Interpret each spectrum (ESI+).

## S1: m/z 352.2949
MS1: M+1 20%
++++ 60-100% | 74.097 [C4H12N+]
Which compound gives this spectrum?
Formula only (level 4): C20H37N3O2, [M+H]+. RT = 15.3 min CE 30.

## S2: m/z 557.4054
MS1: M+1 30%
++++ 60-100% | 219.175 [C15H23O+]
++ 5-25% | 279.206; 220.178; 163.113 [C11H15O+]
+ 0-5% | 223.145 [C12H19N2O2+]
What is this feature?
The ion is C32H53N4O4+. Likely class: Benzene and substituted derivatives. RT = 15.3 min CE 30.
Ranked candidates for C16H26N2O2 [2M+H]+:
- (3,5-ditert-butyl-4-hydroxyphenyl)methylurea, CC(C)(C)c1cc(CNC(N)=O)cc(C(C)(C)C)c1O 0.29
- CN(Cc1cc(C(C)(C)C)c(O)c(C(C)(C)C)c1)N=O (in silico) 0.10
- something else 0.61

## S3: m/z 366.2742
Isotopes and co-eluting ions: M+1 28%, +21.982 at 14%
++++ 60-100% | 219.174 [C15H23O+ loss of C5H13N3O2]; 88.076 [C4H10NO+]
++ 5-25% | 279.204; 220.178; 163.113 [C11H15O+]
Best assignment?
Ion C20H36N3O3+; neutral C20H35N3O3, RDBE 5; structure open. RT = 15.3 min CE 30.

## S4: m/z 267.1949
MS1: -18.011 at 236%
++++ 60-100% | 239.201 [C15H27O2+ loss of CO]
+++ 25-60% | 95.086 [C7H11+ loss of C9H16O3]
++ 5-25% | 267.196 [C16H27O3+ precursor]; 249.222; 240.205; 221.191 [C15H25O+ loss of CH2O2]; 136.062; 123.117 [C9H15+ loss of C7H12O3]; 111.118 [C8H15+ loss of C8H12O3]; 109.101 [C8H13+ loss of C8H14O3]; 107.086 [C8H11+ loss of C8H16O3]; 97.102 [C7H13+ loss of C9H14O3]; 83.086 [C6H11+ loss of C10H16O3]; 81.071 [C6H9+ loss of C10H18O3]; 71.086 [C5H11+ loss of C11H16O3]; 69.071 [C5H9+ loss of C11H18O3]; 67.055 [C5H7+]; 57.071 [C4H9+]
Annotation?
The ion is C16H27O3+. RT = 15.3 min CE 30.

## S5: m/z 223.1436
++++ 60-100% | 163.113 [C11H15O+ loss of CH4N2O]
++ 5-25% | 164.115; 73.041 [C2H5N2O+ loss of C10H14O]
Which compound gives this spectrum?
The ion is C12H19N2O2+. Likely class: Benzene and substituted derivatives. RT = 15.3 min CE 30.

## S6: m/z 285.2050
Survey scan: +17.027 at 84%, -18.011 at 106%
++++ 60-100% | 239.201 [C15H27O2+ loss of CH2O2]
++ 5-25% | 267.196 [C16H27O3+ loss of H2O]; 240.205; 221.192; 207.175 [C14H23O+ loss of C2H6O3]; 147.118 [C11H15+ loss of C5H14O4]; 137.133 [C10H17+ loss of C6H12O4]; 133.101 [C10H13+ loss of C6H16O4]; 121.102 [C9H13+ loss of C7H16O4]; 109.101 [C8H13+ loss of C8H16O4]; 97.102 [C7H13+ loss of C9H16O4]; 95.086 [C7H11+ loss of C9H18O4]; 83.086 [C6H11+]; 81.071 [C6H9+]; 71.086 [C5H11+]; 69.071 [C5H9+]; 58.066; 57.071 [C4H9+]
Best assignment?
Ion C16H29O4+, likely [M+H]+ of C16H28O4; structure open. RT = 15.3 min CE 30.

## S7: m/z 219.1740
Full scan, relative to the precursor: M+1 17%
++++ 60-100% | 219.174 [C15H23O+ precursor]
++ 5-25% | 57.071 [C4H9+ loss of C11H14O]
+ 0-5% | 203.142; 163.112 [C11H15O+ loss of C4H8]; 161.133 [C12H17+ loss of C3H6O]; 141.001
Annotation?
Ion C15H23O+, likely [M+H]+ of C15H22O; structure open. RT = 15.3 min CE 30.
Ranked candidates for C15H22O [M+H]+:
- 3,5-Di-tert-butylbenzaldehyde, CC(C)(C)c1cc(C=O)cc(C(C)(C)C)c1 0.13
- something else 0.87

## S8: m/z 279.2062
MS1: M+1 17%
++++ 60-100% | 219.175 [C15H23O+ loss of CH4N2O]
++ 5-25% | 220.178; 163.113 [C11H15O+ loss of C5H12N2O]; 149.023; 73.040 [C2H5N2O+]
Best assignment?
Ion C16H27N2O2+, likely [M+H]+ of C16H26N2O2; structure open. Likely class: Benzene and substituted derivatives. RT = 15.4 min CE 30.
Ranked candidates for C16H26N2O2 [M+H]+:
- (3,5-ditert-butyl-4-hydroxyphenyl)methylurea, CC(C)(C)c1cc(CNC(N)=O)cc(C(C)(C)C)c1O 0.30
- CN(Cc1cc(C(C)(C)C)c(O)c(C(C)(C)C)c1)N=O (in silico) 0.09
- something else 0.61

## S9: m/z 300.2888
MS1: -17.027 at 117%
++++ 60-100% | 109.101 [C8H13+ loss of C10H25NO2]; 97.102 [C7H13+]; 95.086 [C7H11+]; 89.060; 83.086 [C6H11+]; 81.071 [C6H9+]; 69.071 [C5H9+]; 57.071 [C4H9+]
+++ 25-60% | 272.856; 265.215; 254.845; 163.148 [C12H19+ loss of C6H19NO2]; 135.117 [C10H15+ loss of C8H23NO2]; 133.086; 121.101 [C9H13+ loss of C9H25NO2]; 111.118 [C8H15+ loss of C10H23NO2]; 71.086 [C5H11+]; 67.055 [C5H7+]
Which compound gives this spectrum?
The ion is C18H38NO2+. RT = 15.4 min CE 30.

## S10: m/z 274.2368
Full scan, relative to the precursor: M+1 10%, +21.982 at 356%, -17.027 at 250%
++++ 60-100% | 257.212 [C15H29O3+ loss of NH3]; 163.148 [C12H19+ loss of C3H13NO3]; 109.101 [C8H13+ loss of C7H19NO3]; 97.102 [C7H13+ loss of C8H19NO3]; 95.086 [C7H11+ loss of C8H21NO3]; 83.086 [C6H11+ loss of C9H21NO3]; 81.071 [C6H9+ loss of C9H23NO3]
+++ 25-60% | 211.206 [C14H27O+ loss of CH5NO2]; 203.181 [C15H23+ loss of H9NO3]; 181.158; 164.151; 137.133 [C10H17+ loss of C5H15NO3]; 123.116 [C9H15+ loss of C6H17NO3]; 121.101 [C9H13+ loss of C6H19NO3]; 107.086 [C8H11+ loss of C7H21NO3]; 71.086 [C5H11+]; 69.071 [C5H9+]; 57.071 [C4H9+]
Identity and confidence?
The ion is C15H32NO3+. RT = 15.4 min CE 30.

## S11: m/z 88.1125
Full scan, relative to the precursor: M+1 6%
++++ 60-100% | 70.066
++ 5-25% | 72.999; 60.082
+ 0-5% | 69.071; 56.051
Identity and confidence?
No annotation. RT = 15.4 min CE 30.

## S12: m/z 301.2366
++++ 60-100% | 191.181 [C14H23+ loss of C3H10O4]; 109.101 [C8H13+ loss of C9H20O4]; 95.086 [C7H11+]
+++ 25-60% | 287.219; 209.191 [C14H25O+ loss of C3H8O3]; 135.117 [C10H15+ loss of C7H18O4]; 121.102 [C9H13+ loss of C8H20O4]; 97.102 [C7H13+]; 83.086 [C6H11+]; 81.071 [C6H9+]; 69.071 [C5H9+]
++ 5-25% | 237.186; 201.162; 149.133 [C11H17+ loss of C6H16O4]; 111.118 [C8H15+ loss of C9H18O4]; 71.086 [C5H11+]; 67.055 [C5H7+]; 57.071 [C4H9+]
What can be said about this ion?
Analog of MG 18:1; mass difference -56.0626, -C4H8. 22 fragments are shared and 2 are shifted. Formula C17H32O4, [M+H]+. Treat the relationship as a lead only. RT = 15.5 min CE 30.

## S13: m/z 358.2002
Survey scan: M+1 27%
++++ 60-100% | 313.204 [C20H27NO2+•]; 109.101 [C8H13+]; 95.086 [C7H11+]; 91.055 [C7H7+]; 81.071 [C6H9+]
+++ 25-60% | 295.194 [C20H25NO+•]; 149.023 [C8H5O3+]; 123.118 [C9H15+]; 121.102 [C9H13+]; 111.044 [C6H7O2+]; 101.060 [C5H9O2+]; 97.065 [C6H9O+]; 88.076; 83.086 [C6H11+]; 71.086 [C5H11+]; 69.071 [C5H9+]; 57.071 [C4H9+]; 55.055 [C4H7+]
Annotation?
The ion is C21H28NO4+. RT = 15.6 min CE 30.

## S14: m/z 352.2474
++++ 60-100% | 74.097 [C4H12N+]
++ 5-25% | 123.080 [C8H11O+]; 109.101 [C8H13+]; 95.086 [C7H11+]; 69.071 [C5H9+]; 57.071 [C4H9+]
+ 0-5% | 97.102 [C7H13+]
Which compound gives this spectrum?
The ion is C20H34NO4+. RT = 15.6 min CE 30.

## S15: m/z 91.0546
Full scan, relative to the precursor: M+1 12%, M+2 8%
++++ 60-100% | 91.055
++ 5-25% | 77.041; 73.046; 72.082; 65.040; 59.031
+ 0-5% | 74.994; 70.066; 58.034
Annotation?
Unknown. RT = 15.6 min CE 30.

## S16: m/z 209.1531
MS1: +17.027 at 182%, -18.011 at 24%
++++ 60-100% | 209.154 [C13H21O2+ precursor]; 173.132 [C13H17+ loss of 2 H2O]; 95.086 [C7H11+ loss of C6H10O2]; 81.071 [C6H9+ loss of C7H12O2]
+++ 25-60% | 191.143 [C13H19O+ loss of H2O]; 149.133 [C11H17+ loss of C2H4O2]; 109.101 [C8H13+ loss of C5H8O2]; 107.086 [C8H11+ loss of C5H10O2]
++ 5-25% | 163.148 [C12H19+ loss of CH2O2]; 135.117 [C10H15+ loss of C3H6O2]; 131.085 [C10H11+ loss of C3H10O2]; 121.101 [C9H13+ loss of C4H8O2]; 97.065 [C6H9O+ loss of C7H12O]; 93.071 [C7H9+ loss of C6H12O2]; 84.960; 83.086 [C6H11+ loss of C7H10O2]; 67.055 [C5H7+ loss of C8H14O2]; 57.071 [C4H9+ loss of C9H12O2]
Annotation?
The ion is C13H21O2+. RT = 15.6 min CE 30.

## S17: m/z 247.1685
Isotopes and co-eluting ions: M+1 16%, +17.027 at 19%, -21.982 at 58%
++++ 60-100% | 219.175 [C15H23O+ loss of CO]
+++ 25-60% | 247.171 [C16H23O2+ precursor]
++ 5-25% | 220.178; 57.071 [C4H9+ loss of C12H14O2]
What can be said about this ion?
The ion is C16H23O2+. RT = 15.7 min CE 30.
Ranked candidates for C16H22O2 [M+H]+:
- CC(C)(C)c1cc(C=O)c(C(C)(C)C)cc1C=O (in silico) 0.11
- something else 0.89

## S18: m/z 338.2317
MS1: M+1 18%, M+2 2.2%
++++ 60-100% | 219.174 [C15H23O+ loss of C4H9NO3]; 97.101 [C7H13+]; 83.086 [C6H11+]; 69.071 [C5H9+]
+++ 25-60% | 303.304; 149.133 [C11H17+ loss of C8H15NO4]; 135.117 [C10H15+]; 123.118 [C9H15+]; 121.101 [C9H13+]; 114.092; 111.117 [C8H15+]; 109.101 [C8H13+]; 95.086 [C7H11+]; 81.071 [C6H9+]; 71.086 [C5H11+]; 67.055 [C5H7+]; 57.071 [C4H9+]
++ 5-25% | 85.102 [C6H13+]
Annotation?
The ion is C19H32NO4+. RT = 15.7 min CE 30.

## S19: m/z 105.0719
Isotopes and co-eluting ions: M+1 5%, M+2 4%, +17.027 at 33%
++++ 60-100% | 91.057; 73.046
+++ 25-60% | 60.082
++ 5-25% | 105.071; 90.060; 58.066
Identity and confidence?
No annotation. RT = 15.7 min CE 30.

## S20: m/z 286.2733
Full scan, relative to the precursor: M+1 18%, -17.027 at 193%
++++ 60-100% | 226.253 [C15H32N+ loss of C2H4O2]; 109.101 [C8H13+ loss of C9H23NO2]
+++ 25-60% | 191.181 [C14H23+ loss of C3H13NO2]; 163.148; 137.133 [C10H17+ loss of C7H19NO2]; 123.118 [C9H15+ loss of C8H21NO2]; 111.118 [C8H15+ loss of C9H21NO2]; 97.101 [C7H13+ loss of C10H23NO2]; 95.086 [C7H11+ loss of C10H25NO2]; 83.086 [C6H11+]; 81.071 [C6H9+]; 69.071 [C5H9+]
++ 5-25% | 254.214; 149.132; 135.117 [C10H15+ loss of C7H21NO2]; 127.112 [C8H15O+ loss of C9H21NO]; 121.101 [C9H13+ loss of C8H23NO2]; 57.071 [C4H9+]
Which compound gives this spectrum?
The ion is C17H36NO2+. RT = 15.7 min CE 30.

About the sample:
Organism or sample type: Homo sapiens
Acquired on: Agilent 6545 QTOF
Genotype: control (empty vector)
Strain: MDA-MB-231
Material: breast cancer cells
Extract: 80% methanol
This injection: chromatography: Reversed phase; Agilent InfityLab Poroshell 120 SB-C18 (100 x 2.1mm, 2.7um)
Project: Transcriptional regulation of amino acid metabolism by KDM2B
